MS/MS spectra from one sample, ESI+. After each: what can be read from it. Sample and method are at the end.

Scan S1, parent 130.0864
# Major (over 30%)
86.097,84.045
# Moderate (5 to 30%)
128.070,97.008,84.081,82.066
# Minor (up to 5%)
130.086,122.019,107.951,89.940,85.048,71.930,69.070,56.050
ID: The ion is C6H12NO2+. tR 430 s.
Assigned peaks: 56.050: C3H6N+ loss of C3H6O2 | 69.070: C5H9+ loss of CH3NO2 | 82.066: C5H8N+ loss of CH4O2 | 84.045: C4H6NO+ loss of C2H6O | 84.081: C5H10N+ loss of CH2O2 | 86.097: C5H12N+ loss of CO2 | 130.086: C6H12NO2+ (precursor)

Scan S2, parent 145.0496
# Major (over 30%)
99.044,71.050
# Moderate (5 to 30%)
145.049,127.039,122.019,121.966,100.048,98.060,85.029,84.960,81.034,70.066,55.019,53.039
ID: The ion is C6H9O4+. tR 441 s.
Assigned peaks: 53.039: C4H5+ loss of C2H4O4 | 55.019: C3H3O+ loss of C3H6O3 | 71.050: C4H7O+ loss of C2H2O3 | 81.034: C5H5O+ loss of CH2O2 + H2O | 85.029: C4H5O2+ loss of C2H4O2 | 99.044: C5H7O2+ loss of CH2O2 | 127.039: C6H7O3+ loss of H2O | 145.049: C6H9O4+ (precursor)

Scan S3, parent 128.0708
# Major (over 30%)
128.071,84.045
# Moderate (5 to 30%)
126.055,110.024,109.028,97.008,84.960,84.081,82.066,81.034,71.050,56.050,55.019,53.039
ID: The ion is C6H10NO2+. tR 432 s.
Assigned peaks: 53.039: C4H5+ loss of C2H5NO2 | 55.019: C3H3O+ loss of C3H7NO | 56.050: C3H6N+ loss of C3H4O2 | 71.050: C4H7O+ loss of C2H3NO | 81.034: C5H5O+ loss of CH5NO | 82.066: C5H8N+ loss of CH2O2 | 84.045: C4H6NO+ loss of C2H4O | 84.081: C5H10N+ loss of CO2 | 128.071: C6H10NO2+ (precursor)

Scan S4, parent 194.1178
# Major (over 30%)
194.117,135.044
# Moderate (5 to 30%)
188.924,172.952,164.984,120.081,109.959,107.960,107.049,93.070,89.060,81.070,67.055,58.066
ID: The ion is C11H16NO2+. tR 439 s.
Assigned peaks: 58.066: C3H8N+ | 67.055: C5H7+ | 81.070: C6H9+ | 93.070: C7H9+ | 107.049: C7H7O+ loss of C4H9NO | 120.081: C8H10N+ loss of C3H6O2 | 135.044: C8H7O2+ loss of C3H9N | 194.117: C11H16NO2+ (precursor)

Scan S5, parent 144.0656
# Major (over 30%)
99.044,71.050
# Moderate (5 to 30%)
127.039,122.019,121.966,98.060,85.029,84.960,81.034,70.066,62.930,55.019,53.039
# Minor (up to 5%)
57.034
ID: The ion is C6H10NO3+. tR 424 s.
Assigned peaks: 53.039: C4H5+ loss of C2H5NO3 | 55.019: C3H3O+ loss of C3H7NO2 | 57.034: C3H5O+ loss of C3H5NO2 | 71.050: C4H7O+ loss of C2H3NO2 | 81.034: C5H5O+ loss of CH5NO2 | 85.029: C4H5O2+ loss of C2H5NO | 99.044: C5H7O2+ loss of CH3NO | 127.039: C6H7O3+ loss of NH3
Candidates for C6H6O3 [M+NH4]+, with the chance of each: 3-hydroxy-5-methylfuran-2-carbaldehyde, Cc1cc(O)c(C=O)o1 0.08 | 2-methyl-5-methylenefuran-3,4-dione, C=C1OC(C)C(=O)C1=O 0.07 | other 0.85

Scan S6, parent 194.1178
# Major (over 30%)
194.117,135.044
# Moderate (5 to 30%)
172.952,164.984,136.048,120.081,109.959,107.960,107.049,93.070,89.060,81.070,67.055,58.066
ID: The ion is C11H16NO2+. tR 450 s.
Assigned peaks: 58.066: C3H8N+ | 67.055: C5H7+ | 81.070: C6H9+ | 93.070: C7H9+ | 107.049: C7H7O+ loss of C4H9NO | 120.081: C8H10N+ loss of C3H6O2 | 135.044: C8H7O2+ loss of C3H9N | 194.117: C11H16NO2+ (precursor)

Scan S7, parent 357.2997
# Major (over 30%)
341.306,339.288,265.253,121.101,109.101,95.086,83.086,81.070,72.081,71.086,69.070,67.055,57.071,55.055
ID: [M+H]+ of MG 18:1, C21H40O4. tR 446 s.
Assigned peaks: 55.055: C4H7+ | 57.071: C4H9+ | 67.055: C5H7+ | 69.070: C5H9+ | 71.086: C5H11+ | 81.070: C6H9+ | 83.086: C6H11+ | 95.086: C7H11+ | 109.101: C8H13+ | 121.101: C9H13+ | 265.253: C18H33O+ loss of C3H8O3

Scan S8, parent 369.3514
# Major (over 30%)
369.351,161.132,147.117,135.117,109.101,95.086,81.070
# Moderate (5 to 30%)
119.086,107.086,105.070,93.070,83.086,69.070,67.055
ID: The ion is C27H45+. Class: Steroids and steroid derivatives. tR 423 s.
Assigned peaks: 67.055: C5H7+ | 69.070: C5H9+ | 81.070: C6H9+ | 83.086: C6H11+ | 93.070: C7H9+ | 95.086: C7H11+ | 105.070: C8H9+ | 107.086: C8H11+ | 109.101: C8H13+ | 119.086: C9H11+ | 135.117: C10H15+ | 147.117: C11H15+ | 161.132: C12H17+ | 369.351: C27H45+ (precursor)
Candidates, with the chance of each: Cholestan-3-One, CC(C)CCCC(C)C1CCC2C3CCC4CC(=O)CCC4(C)C3CCC12C as [M+H-H2O]+ 0.18 | 5-beta-cholestan-3-beta,6-beta-diol, CC(C)CCCC(C)C1CCC2C3CC(O)C4CC(O)CCC4(C)C3CCC12C as [M+H-2H2O]+ 0.07 | 5beta-cholestane-3alpha,7alpha-diol, CC(C)CCCC(C)C1CCC2C3C(O)CC4CC(O)CCC4(C)C3CCC12C as [M+H-2H2O]+ 0.06 | 5alpha-Hydroxycholesterol, CC(C)CCCC(C)C1CCC2C3CCC4(O)CC(O)CCC4(C)C3CCC12C as [M+H-2H2O]+ 0.06 | CC(C)CCCC(C)C1CCC2C3CCC4CC(O)CC(O)C4(C)C3CCC12C as [M+H-2H2O]+ 0.05 | other 0.58

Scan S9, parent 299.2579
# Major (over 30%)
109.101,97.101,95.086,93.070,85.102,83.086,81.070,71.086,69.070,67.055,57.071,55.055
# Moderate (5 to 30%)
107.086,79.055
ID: The ion is C18H35O3+. tR 450 s.
Assigned peaks: 55.055: C4H7+ | 57.071: C4H9+ | 67.055: C5H7+ | 69.070: C5H9+ | 71.086: C5H11+ | 79.055: C6H7+ | 81.070: C6H9+ | 83.086: C6H11+ | 85.102: C6H13+ | 93.070: C7H9+ | 95.086: C7H11+ | 97.101: C7H13+ | 107.086: C8H11+ | 109.101: C8H13+

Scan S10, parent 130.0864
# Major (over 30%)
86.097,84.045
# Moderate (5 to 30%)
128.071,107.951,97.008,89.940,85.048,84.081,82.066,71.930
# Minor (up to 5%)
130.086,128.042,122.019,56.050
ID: The ion is C6H12NO2+. tR 414 s.
Assigned peaks: 56.050: C3H6N+ loss of C3H6O2 | 82.066: C5H8N+ loss of CH4O2 | 84.045: C4H6NO+ loss of C2H6O | 84.081: C5H10N+ loss of CH2O2 | 86.097: C5H12N+ loss of CO2 | 130.086: C6H12NO2+ (precursor)

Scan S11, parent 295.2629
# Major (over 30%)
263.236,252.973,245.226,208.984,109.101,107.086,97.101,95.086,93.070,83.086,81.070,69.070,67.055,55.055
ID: The ion is C19H35O2+. Class: Fatty Acyls. tR 444 s.
Assigned peaks: 55.055: C4H7+ | 67.055: C5H7+ | 69.070: C5H9+ | 81.070: C6H9+ | 83.086: C6H11+ | 93.070: C7H9+ | 95.086: C7H11+ | 97.101: C7H13+ | 107.086: C8H11+ | 109.101: C8H13+ | 245.226: C18H29+ loss of CH6O2

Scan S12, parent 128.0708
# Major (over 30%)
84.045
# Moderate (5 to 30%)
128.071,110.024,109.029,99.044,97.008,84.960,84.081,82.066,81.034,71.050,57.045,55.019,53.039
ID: The ion is C6H10NO2+. tR 421 s.
Assigned peaks: 53.039: C4H5+ loss of C2H5NO2 | 55.019: C3H3O+ loss of C3H7NO | 71.050: C4H7O+ loss of C2H3NO | 81.034: C5H5O+ loss of CH5NO | 82.066: C5H8N+ loss of CH2O2 | 84.045: C4H6NO+ loss of C2H4O | 84.081: C5H10N+ loss of CO2 | 99.044: C5H7O2+ loss of CH3N | 128.071: C6H10NO2+ (precursor)

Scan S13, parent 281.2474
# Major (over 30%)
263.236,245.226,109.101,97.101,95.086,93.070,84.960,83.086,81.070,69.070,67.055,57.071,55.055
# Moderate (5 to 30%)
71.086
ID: The ion is C18H33O2+. Class: Fatty Acyls. tR 437 s.
Assigned peaks: 55.055: C4H7+ | 57.071: C4H9+ | 67.055: C5H7+ | 69.070: C5H9+ | 71.086: C5H11+ | 81.070: C6H9+ | 83.086: C6H11+ | 93.070: C7H9+ | 95.086: C7H11+ | 97.101: C7H13+ | 109.101: C8H13+

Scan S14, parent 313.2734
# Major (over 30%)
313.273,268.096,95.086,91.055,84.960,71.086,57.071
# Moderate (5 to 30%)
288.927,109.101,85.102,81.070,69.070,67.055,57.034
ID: The ion is C19H37O3+. tR 414 s.
Assigned peaks: 57.034: C3H5O+ | 57.071: C4H9+ | 67.055: C5H7+ | 69.070: C5H9+ | 71.086: C5H11+ | 81.070: C6H9+ | 85.102: C6H13+ | 91.055: C7H7+ | 95.086: C7H11+ | 109.101: C8H13+ | 313.273: C19H37O3+ (precursor)

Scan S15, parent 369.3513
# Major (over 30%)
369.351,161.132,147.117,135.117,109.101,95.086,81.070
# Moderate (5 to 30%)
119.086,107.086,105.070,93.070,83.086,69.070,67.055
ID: The ion is C27H45+. Class: Steroids and steroid derivatives. tR 412 s.
Assigned peaks: 67.055: C5H7+ | 69.070: C5H9+ | 81.070: C6H9+ | 83.086: C6H11+ | 93.070: C7H9+ | 95.086: C7H11+ | 105.070: C8H9+ | 107.086: C8H11+ | 109.101: C8H13+ | 119.086: C9H11+ | 135.117: C10H15+ | 147.117: C11H15+ | 161.132: C12H17+ | 369.351: C27H45+ (precursor)
Candidates, with the chance of each: Cholestan-3-One, CC(C)CCCC(C)C1CCC2C3CCC4CC(=O)CCC4(C)C3CCC12C as [M+H-H2O]+ 0.18 | 5-beta-cholestan-3-beta,6-beta-diol, CC(C)CCCC(C)C1CCC2C3CC(O)C4CC(O)CCC4(C)C3CCC12C as [M+H-2H2O]+ 0.07 | 5beta-cholestane-3alpha,7alpha-diol, CC(C)CCCC(C)C1CCC2C3C(O)CC4CC(O)CCC4(C)C3CCC12C as [M+H-2H2O]+ 0.06 | 5alpha-Hydroxycholesterol, CC(C)CCCC(C)C1CCC2C3CCC4(O)CC(O)CCC4(C)C3CCC12C as [M+H-2H2O]+ 0.06 | CC(C)CCCC(C)C1CCC2C3CCC4CC(O)CC(O)C4(C)C3CCC12C as [M+H-2H2O]+ 0.05 | other 0.58

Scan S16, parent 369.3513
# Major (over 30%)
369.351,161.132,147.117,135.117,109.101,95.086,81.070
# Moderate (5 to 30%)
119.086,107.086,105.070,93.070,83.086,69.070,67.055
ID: The ion is C27H45+. Class: Steroids and steroid derivatives. tR 444 s.
Assigned peaks: 67.055: C5H7+ | 69.070: C5H9+ | 81.070: C6H9+ | 83.086: C6H11+ | 93.070: C7H9+ | 95.086: C7H11+ | 105.070: C8H9+ | 107.086: C8H11+ | 109.101: C8H13+ | 119.086: C9H11+ | 135.117: C10H15+ | 147.117: C11H15+ | 161.132: C12H17+ | 369.351: C27H45+ (precursor)
Candidates, with the chance of each: Cholestan-3-One, CC(C)CCCC(C)C1CCC2C3CCC4CC(=O)CCC4(C)C3CCC12C as [M+H-H2O]+ 0.18 | 5-beta-cholestan-3-beta,6-beta-diol, CC(C)CCCC(C)C1CCC2C3CC(O)C4CC(O)CCC4(C)C3CCC12C as [M+H-2H2O]+ 0.07 | 5beta-cholestane-3alpha,7alpha-diol, CC(C)CCCC(C)C1CCC2C3C(O)CC4CC(O)CCC4(C)C3CCC12C as [M+H-2H2O]+ 0.06 | 5alpha-Hydroxycholesterol, CC(C)CCCC(C)C1CCC2C3CCC4(O)CC(O)CCC4(C)C3CCC12C as [M+H-2H2O]+ 0.06 | CC(C)CCCC(C)C1CCC2C3CCC4CC(O)CC(O)C4(C)C3CCC12C as [M+H-2H2O]+ 0.05 | other 0.58

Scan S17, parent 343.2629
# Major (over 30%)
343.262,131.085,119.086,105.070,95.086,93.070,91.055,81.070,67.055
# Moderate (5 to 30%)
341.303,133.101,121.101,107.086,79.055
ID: The ion is C23H35O2+. Class: Fatty Acyls. tR 436 s.
Assigned peaks: 67.055: C5H7+ | 79.055: C6H7+ | 81.070: C6H9+ | 91.055: C7H7+ | 93.070: C7H9+ | 95.086: C7H11+ | 105.070: C8H9+ | 107.086: C8H11+ | 119.086: C9H11+ | 121.101: C9H13+ | 131.085: C10H11+ | 133.101: C10H13+ | 343.262: C23H35O2+ (precursor)

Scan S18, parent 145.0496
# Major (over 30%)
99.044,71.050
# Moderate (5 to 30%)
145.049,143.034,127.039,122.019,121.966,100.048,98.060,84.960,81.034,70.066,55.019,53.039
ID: The ion is C6H9O4+. tR 430 s.
Assigned peaks: 53.039: C4H5+ loss of C2H4O4 | 55.019: C3H3O+ loss of C3H6O3 | 71.050: C4H7O+ loss of C2H2O3 | 81.034: C5H5O+ loss of CH2O2 + H2O | 99.044: C5H7O2+ loss of CH2O2 | 127.039: C6H7O3+ loss of H2O | 145.049: C6H9O4+ (precursor)

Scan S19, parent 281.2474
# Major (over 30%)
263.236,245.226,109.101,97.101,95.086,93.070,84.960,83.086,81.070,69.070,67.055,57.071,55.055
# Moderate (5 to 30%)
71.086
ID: The ion is C18H33O2+. Class: Fatty Acyls. tR 416 s.
Assigned peaks: 55.055: C4H7+ | 57.071: C4H9+ | 67.055: C5H7+ | 69.070: C5H9+ | 71.086: C5H11+ | 81.070: C6H9+ | 83.086: C6H11+ | 93.070: C7H9+ | 95.086: C7H11+ | 97.101: C7H13+ | 109.101: C8H13+ | 245.226: C18H29+ loss of 2 H2O

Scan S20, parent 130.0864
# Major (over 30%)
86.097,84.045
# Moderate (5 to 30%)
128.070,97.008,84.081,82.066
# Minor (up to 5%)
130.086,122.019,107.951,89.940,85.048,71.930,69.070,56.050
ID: The ion is C6H12NO2+. tR 442 s.
Assigned peaks: 69.070: C5H9+ loss of CH3NO2 | 82.066: C5H8N+ loss of CH4O2 | 84.045: C4H6NO+ loss of C2H6O | 84.081: C5H10N+ loss of CH2O2 | 86.097: C5H12N+ loss of CO2 | 130.086: C6H12NO2+ (precursor)

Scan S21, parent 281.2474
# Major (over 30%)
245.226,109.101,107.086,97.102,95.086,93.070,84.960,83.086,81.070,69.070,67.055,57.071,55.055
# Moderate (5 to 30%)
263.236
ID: The ion is C18H33O2+. Class: Fatty Acyls. tR 427 s.
Assigned peaks: 55.055: C4H7+ | 57.071: C4H9+ | 67.055: C5H7+ | 69.070: C5H9+ | 81.070: C6H9+ | 83.086: C6H11+ | 93.070: C7H9+ | 95.086: C7H11+ | 97.102: C7H13+ | 107.086: C8H11+ | 109.101: C8H13+ | 245.226: C18H29+ loss of 2 H2O

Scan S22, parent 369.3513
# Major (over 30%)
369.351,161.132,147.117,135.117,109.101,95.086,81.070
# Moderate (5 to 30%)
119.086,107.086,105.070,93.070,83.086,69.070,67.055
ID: The ion is C27H45+. Class: Steroids and steroid derivatives. tR 434 s.
Assigned peaks: 67.055: C5H7+ | 69.070: C5H9+ | 81.070: C6H9+ | 83.086: C6H11+ | 93.070: C7H9+ | 95.086: C7H11+ | 105.070: C8H9+ | 107.086: C8H11+ | 109.101: C8H13+ | 119.086: C9H11+ | 135.117: C10H15+ | 147.117: C11H15+ | 161.132: C12H17+ | 369.351: C27H45+ (precursor)
Candidates, with the chance of each: Cholestan-3-One, CC(C)CCCC(C)C1CCC2C3CCC4CC(=O)CCC4(C)C3CCC12C as [M+H-H2O]+ 0.18 | 5-beta-cholestan-3-beta,6-beta-diol, CC(C)CCCC(C)C1CCC2C3CC(O)C4CC(O)CCC4(C)C3CCC12C as [M+H-2H2O]+ 0.07 | 5beta-cholestane-3alpha,7alpha-diol, CC(C)CCCC(C)C1CCC2C3C(O)CC4CC(O)CCC4(C)C3CCC12C as [M+H-2H2O]+ 0.06 | 5alpha-Hydroxycholesterol, CC(C)CCCC(C)C1CCC2C3CCC4(O)CC(O)CCC4(C)C3CCC12C as [M+H-2H2O]+ 0.06 | CC(C)CCCC(C)C1CCC2C3CCC4CC(O)CC(O)C4(C)C3CCC12C as [M+H-2H2O]+ 0.05 | other 0.58

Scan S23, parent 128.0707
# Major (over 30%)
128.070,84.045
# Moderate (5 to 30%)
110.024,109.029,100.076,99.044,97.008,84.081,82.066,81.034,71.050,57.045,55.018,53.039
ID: The ion is C6H10NO2+. tR 443 s.
Assigned peaks: 53.039: C4H5+ loss of C2H5NO2 | 55.018: C3H3O+ loss of C3H7NO | 71.050: C4H7O+ loss of C2H3NO | 81.034: C5H5O+ loss of CH5NO | 82.066: C5H8N+ loss of CH2O2 | 84.045: C4H6NO+ loss of C2H4O | 84.081: C5H10N+ loss of CO2 | 99.044: C5H7O2+ loss of CH3N | 100.076: C5H10NO+ loss of CO | 128.070: C6H10NO2+ (precursor)

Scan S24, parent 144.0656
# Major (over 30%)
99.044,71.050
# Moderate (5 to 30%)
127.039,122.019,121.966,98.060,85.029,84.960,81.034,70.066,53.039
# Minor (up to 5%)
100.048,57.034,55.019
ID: The ion is C6H10NO3+. tR 438 s.
Assigned peaks: 53.039: C4H5+ loss of C2H5NO3 | 55.019: C3H3O+ loss of C3H7NO2 | 57.034: C3H5O+ loss of C3H5NO2 | 71.050: C4H7O+ loss of C2H3NO2 | 81.034: C5H5O+ loss of CH5NO2 | 85.029: C4H5O2+ loss of C2H5NO | 99.044: C5H7O2+ loss of CH3NO | 127.039: C6H7O3+ loss of NH3
Candidates for C6H6O3 [M+NH4]+, with the chance of each: 3-hydroxy-5-methylfuran-2-carbaldehyde, Cc1cc(O)c(C=O)o1 0.08 | 2-methyl-5-methylenefuran-3,4-dione, C=C1OC(C)C(=O)C1=O 0.07 | other 0.85

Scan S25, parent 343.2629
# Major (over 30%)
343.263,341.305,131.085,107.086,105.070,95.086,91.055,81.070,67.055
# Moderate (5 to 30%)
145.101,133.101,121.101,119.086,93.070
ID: The ion is C23H35O2+. Class: Fatty Acyls. tR 414 s.
Assigned peaks: 67.055: C5H7+ | 81.070: C6H9+ | 91.055: C7H7+ | 93.070: C7H9+ | 95.086: C7H11+ | 105.070: C8H9+ | 107.086: C8H11+ | 119.086: C9H11+ | 121.101: C9H13+ | 131.085: C10H11+ | 133.101: C10H13+ | 145.101: C11H13+ | 343.263: C23H35O2+ (precursor)

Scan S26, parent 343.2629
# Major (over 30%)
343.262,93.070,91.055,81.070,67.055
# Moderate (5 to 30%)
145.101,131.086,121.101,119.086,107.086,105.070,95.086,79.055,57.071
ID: The ion is C23H35O2+. Class: Fatty Acyls. tR 425 s.
Assigned peaks: 57.071: C4H9+ | 67.055: C5H7+ | 79.055: C6H7+ | 81.070: C6H9+ | 91.055: C7H7+ | 93.070: C7H9+ | 95.086: C7H11+ | 105.070: C8H9+ | 107.086: C8H11+ | 119.086: C9H11+ | 121.101: C9H13+ | 131.086: C10H11+ | 145.101: C11H13+ | 343.262: C23H35O2+ (precursor)

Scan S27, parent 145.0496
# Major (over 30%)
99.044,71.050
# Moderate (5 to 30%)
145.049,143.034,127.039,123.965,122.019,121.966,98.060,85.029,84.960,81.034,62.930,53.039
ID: The ion is C6H9O4+. tR 420 s.
Assigned peaks: 53.039: C4H5+ loss of C2H4O4 | 71.050: C4H7O+ loss of C2H2O3 | 81.034: C5H5O+ loss of CH2O2 + H2O | 85.029: C4H5O2+ loss of C2H4O2 | 99.044: C5H7O2+ loss of CH2O2 | 127.039: C6H7O3+ loss of H2O | 145.049: C6H9O4+ (precursor)

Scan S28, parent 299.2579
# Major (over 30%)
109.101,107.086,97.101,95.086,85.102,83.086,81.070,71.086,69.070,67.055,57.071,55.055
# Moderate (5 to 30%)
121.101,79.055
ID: The ion is C18H35O3+. tR 428 s.
Assigned peaks: 55.055: C4H7+ | 57.071: C4H9+ | 67.055: C5H7+ | 69.070: C5H9+ | 71.086: C5H11+ | 79.055: C6H7+ | 81.070: C6H9+ | 83.086: C6H11+ | 85.102: C6H13+ | 95.086: C7H11+ | 97.101: C7H13+ | 107.086: C8H11+ | 109.101: C8H13+ | 121.101: C9H13+

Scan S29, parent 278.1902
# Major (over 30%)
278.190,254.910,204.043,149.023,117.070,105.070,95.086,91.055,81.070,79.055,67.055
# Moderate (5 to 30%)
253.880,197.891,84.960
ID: The ion is C20H24N+. tR 441 s.
Assigned peaks: 67.055: C5H7+ | 79.055: C6H7+ | 81.070: C6H9+ | 91.055: C7H7+ | 95.086: C7H11+ | 105.070: C8H9+ | 117.070: C9H9+ | 278.190: C20H24N+ (precursor)

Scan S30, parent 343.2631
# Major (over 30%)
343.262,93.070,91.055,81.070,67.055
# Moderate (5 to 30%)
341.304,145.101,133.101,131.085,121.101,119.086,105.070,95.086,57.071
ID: The ion is C23H35O2+. Class: Fatty Acyls. tR 446 s.
Assigned peaks: 57.071: C4H9+ | 67.055: C5H7+ | 81.070: C6H9+ | 91.055: C7H7+ | 93.070: C7H9+ | 95.086: C7H11+ | 105.070: C8H9+ | 119.086: C9H11+ | 121.101: C9H13+ | 131.085: C10H11+ | 133.101: C10H13+ | 145.101: C11H13+ | 343.262: C23H35O2+ (precursor)

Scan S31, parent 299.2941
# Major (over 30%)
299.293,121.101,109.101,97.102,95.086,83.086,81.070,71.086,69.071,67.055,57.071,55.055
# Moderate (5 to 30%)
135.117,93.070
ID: C19H39O2+; most likely C19H38O2 as [M+H]+. No structure assigned. Class: Fatty Acyls. tR 438 s.
Assigned peaks: 55.055: C4H7+ | 57.071: C4H9+ | 67.055: C5H7+ | 69.071: C5H9+ | 71.086: C5H11+ | 81.070: C6H9+ | 83.086: C6H11+ | 93.070: C7H9+ | 95.086: C7H11+ | 97.102: C7H13+ | 109.101: C8H13+ | 121.101: C9H13+ | 135.117: C10H15+ | 299.293: C19H39O2+ (precursor)

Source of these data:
MS platform: Q Exactive Plus
Method: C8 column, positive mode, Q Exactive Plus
Run type: pooled QC
Dataset: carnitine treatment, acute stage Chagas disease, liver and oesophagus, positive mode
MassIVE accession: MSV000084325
